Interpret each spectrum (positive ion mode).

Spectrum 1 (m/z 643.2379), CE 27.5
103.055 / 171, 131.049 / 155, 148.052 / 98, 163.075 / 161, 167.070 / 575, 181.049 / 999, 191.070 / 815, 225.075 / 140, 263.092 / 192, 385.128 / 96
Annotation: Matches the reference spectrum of HDPP-syringaresinol. Formula C33H38O13, ion [M+H]+, structure COc1cc(C(=O)C(CO)Oc2c(OC)cc(C3OCC4C(c5cc(OC)c(O)c(OC)c5)OCC34)cc2OC)cc(OC)c1O.
Assigned peaks: 103.055: C8H7+ | 131.049: C9H7O+ | 163.075: C10H11O2+ | 167.070: C9H11O3+ | 181.049: C9H9O4+ (piece *C(=O)c1cc(OC)c(O)c(OC)c1) | 191.070: C11H11O3+ | 225.075: C11H13O5+ (piece *C(CO)C(=O)c1cc(OC)c(O)c(OC)c1) | 263.092: C14H15O5+ | 385.128: C21H21O7+

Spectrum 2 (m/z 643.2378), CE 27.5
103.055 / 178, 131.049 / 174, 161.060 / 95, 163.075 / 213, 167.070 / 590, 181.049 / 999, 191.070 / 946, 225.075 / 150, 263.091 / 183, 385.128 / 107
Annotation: C33H38O13, seen as [M+H]+. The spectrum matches HDPP-syringaresinol, c1(OC)cc(C(=O)C(CO)Oc2c(OC)cc(C3OCC4C(c5cc(OC)c(O)c(OC)c5)OCC34)cc2OC)cc(OC)c1O (MSI level 2).
Assigned peaks: 103.055: C8H7+ | 131.049: C9H7O+ | 161.060: C10H9O2+ | 163.075: C10H11O2+ | 167.070: C9H11O3+ | 181.049: C9H9O4+ (piece *C(=O)c1cc(OC)c(O)c(OC)c1) | 191.070: C11H11O3+ | 225.075: C11H13O5+ (piece *C(CO)C(=O)c1cc(OC)c(O)c(OC)c1) | 263.091: C14H15O5+ | 385.128: C21H21O7+

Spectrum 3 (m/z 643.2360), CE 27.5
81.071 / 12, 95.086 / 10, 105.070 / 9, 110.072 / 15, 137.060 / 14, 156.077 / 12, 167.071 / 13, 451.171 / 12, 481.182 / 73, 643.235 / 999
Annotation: Ion C31H40NaO13+, likely [M+Na]+ of C31H40O13; structure open. (p = 0.94).
Assigned peaks: 81.071: C6H9+ | 95.086: C7H11+ | 105.070: C8H9+ | 137.060: C8H9O2+ | 167.071: C9H11O3+ | 481.182: C25H30NaO8+ | 643.235: C31H40NaO13+ (precursor)

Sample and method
Study organism: Clematis chinensis
Instrument: Q Exactive
Study: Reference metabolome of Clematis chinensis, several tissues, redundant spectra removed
